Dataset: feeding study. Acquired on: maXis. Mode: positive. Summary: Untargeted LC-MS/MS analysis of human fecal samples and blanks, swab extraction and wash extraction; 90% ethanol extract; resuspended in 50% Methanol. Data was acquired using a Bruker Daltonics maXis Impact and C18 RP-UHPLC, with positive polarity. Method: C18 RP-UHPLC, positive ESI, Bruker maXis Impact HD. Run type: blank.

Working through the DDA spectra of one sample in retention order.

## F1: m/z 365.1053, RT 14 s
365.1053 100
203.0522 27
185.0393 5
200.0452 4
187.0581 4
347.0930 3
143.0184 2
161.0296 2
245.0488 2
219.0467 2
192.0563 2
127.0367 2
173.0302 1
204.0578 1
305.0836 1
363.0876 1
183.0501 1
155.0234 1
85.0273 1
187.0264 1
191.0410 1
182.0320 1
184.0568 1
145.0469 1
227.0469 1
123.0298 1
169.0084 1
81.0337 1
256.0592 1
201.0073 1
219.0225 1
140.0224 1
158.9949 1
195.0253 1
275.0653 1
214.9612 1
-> C12H22NaO11+; most likely C12H22O11 as [M+Na]+. No structure assigned. Estimated probability 0.96.
Peak assignments: 127.0367 C4H8NaO3+ | 143.0184 C2H7O7+ | 173.0302 C3H9O8+ | 187.0581 C6H12NaO5+ | 203.0522 C6H12NaO6+ | 219.0467 C6H12NaO7+ | 245.0488 C6H13O10+ | 305.0836 C10H18NaO9+ (loss of C2H4O2) | 347.0930 C12H20NaO10+ (loss of H2O) | 365.1053 C12H22NaO11+ precursor
Candidates for C12H22O11 [M+Na]+, with the chance of each: beta-Galf-(1->4)-Galp, OCC(O)C1OC(OC2C(CO)OC(O)C(O)C2O)C(O)C1O, p=6% | OC1C(O)C(O)C(OC2C(O)C(O)C(O)C(O)C2O)C(O)C1O, p=4% | other, p=90%

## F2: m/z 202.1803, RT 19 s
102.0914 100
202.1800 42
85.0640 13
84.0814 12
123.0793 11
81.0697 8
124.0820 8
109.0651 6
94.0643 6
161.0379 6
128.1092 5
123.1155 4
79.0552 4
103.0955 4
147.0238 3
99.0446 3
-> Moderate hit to 4-Hydroxy-1-(2-hydroxyethyl)-2,2,6,6-tetramethylpiperidine, CC1(C)CC(O)CC(C)(C)N1CCO; C11H23NO2 as [M+H]+. The formula is firmer than the structure.
Peak assignments: 81.0697 C6H9+ | 84.0814 C5H10N+ | 85.0640 C5H9O+ | 102.0914 C5H12NO+ | 123.1155 C9H15+ (loss of C2H9NO2) | 202.1800 C11H24NO2+ precursor

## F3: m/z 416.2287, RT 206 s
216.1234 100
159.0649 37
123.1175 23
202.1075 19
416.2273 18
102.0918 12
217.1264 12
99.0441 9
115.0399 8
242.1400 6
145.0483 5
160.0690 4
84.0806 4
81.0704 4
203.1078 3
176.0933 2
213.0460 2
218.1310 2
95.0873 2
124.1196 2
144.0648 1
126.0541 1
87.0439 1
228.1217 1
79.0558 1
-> C20H34NO8+; most likely C20H33NO8 as [M+H]+. No structure assigned. Estimated probability 0.98.
Peak assignments: 99.0441 C5H7O2+ | 102.0918 C5H12NO+ | 115.0399 C5H7O3+ | 123.1175 C9H15+ | 145.0483 C6H9O4+ | 159.0649 C7H11O4+ | 202.1075 C9H16NO4+ | 216.1234 C10H18NO4+ | 242.1400 C12H20NO4+ | 416.2273 C20H34NO8+ precursor
Candidates for C20H33NO8 [M+H]+, with the chance of each: COC(=O)CCC(=O)OCCN1C(C)(C)CC(OC(=O)CCC(=O)O)CC1(C)C (in silico), p=17% | other, p=83%

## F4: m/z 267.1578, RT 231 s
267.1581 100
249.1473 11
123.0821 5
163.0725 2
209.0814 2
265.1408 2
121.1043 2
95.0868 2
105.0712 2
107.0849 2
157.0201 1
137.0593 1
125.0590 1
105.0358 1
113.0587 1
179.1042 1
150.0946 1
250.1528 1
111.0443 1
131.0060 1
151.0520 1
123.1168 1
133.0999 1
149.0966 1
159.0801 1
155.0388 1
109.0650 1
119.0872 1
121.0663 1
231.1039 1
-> Tentative composition C15H23O4+. Estimated probability 0.80.
Peak assignments: 95.0868 C7H11+ | 105.0712 C8H9+ | 107.0849 C8H11+ | 109.0650 C7H9O+ | 111.0443 C6H7O2+ | 113.0587 C6H9O2+ | 119.0872 C9H11+ | 123.1168 C9H15+ | 125.0590 C7H9O2+ | 133.0999 C10H13+ | 149.0966 C10H13O+ | 249.1473 C15H21O3+ (loss of H2O) | 267.1581 C15H23O4+ precursor

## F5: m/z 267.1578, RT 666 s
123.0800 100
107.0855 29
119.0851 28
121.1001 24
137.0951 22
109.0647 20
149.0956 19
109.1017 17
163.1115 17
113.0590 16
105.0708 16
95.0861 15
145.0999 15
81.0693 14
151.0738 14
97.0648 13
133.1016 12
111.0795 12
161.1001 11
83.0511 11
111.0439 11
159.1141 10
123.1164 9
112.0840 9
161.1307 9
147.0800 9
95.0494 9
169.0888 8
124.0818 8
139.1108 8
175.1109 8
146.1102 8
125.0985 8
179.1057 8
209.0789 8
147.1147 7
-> The ion is C15H23O4+. Estimated probability 0.99.
Peak assignments: 81.0693 C6H9+ | 95.0494 C6H7O+ | 95.0861 C7H11+ | 97.0648 C6H9O+ | 105.0708 C8H9+ | 107.0855 C8H11+ | 109.0647 C7H9O+ | 109.1017 C8H13+ | 111.0439 C6H7O2+ | 111.0795 C7H11O+ | 113.0590 C6H9O2+ | 119.0851 C9H11+ | 123.1164 C9H15+ | 133.1016 C10H13+ | 137.0951 C9H13O+ | 139.1108 C9H15O+ | 145.0999 C11H13+ | 147.0800 C10H11O+ | 149.0956 C10H13O+ | 151.0738 C9H11O2+ | 163.1115 C11H15O+ | 175.1109 C12H15O+ (loss of C3H8O3) | 179.1057 C11H15O2+ (loss of C4H8O2)

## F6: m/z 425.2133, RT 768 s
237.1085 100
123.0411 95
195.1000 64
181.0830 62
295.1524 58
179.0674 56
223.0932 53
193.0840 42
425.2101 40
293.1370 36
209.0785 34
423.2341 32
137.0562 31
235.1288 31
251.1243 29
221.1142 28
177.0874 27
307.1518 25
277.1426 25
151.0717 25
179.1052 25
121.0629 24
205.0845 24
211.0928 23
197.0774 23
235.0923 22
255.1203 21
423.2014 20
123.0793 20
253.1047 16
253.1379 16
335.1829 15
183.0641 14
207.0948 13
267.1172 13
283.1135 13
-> C20H34NaO8+; most likely C20H34O8 as [M+Na]+. No structure assigned. Estimated probability 0.90.
Peak assignments: 151.0717 C7H12NaO2+ | 211.0928 C9H16NaO4+ | 221.1142 C11H18NaO3+ | 235.0923 C11H16NaO4+ | 251.1243 C12H20NaO4+ | 277.1426 C14H22NaO4+ | 283.1135 C12H20NaO6+ | 293.1370 C14H22NaO5+ | 425.2101 C20H34NaO8+ precursor
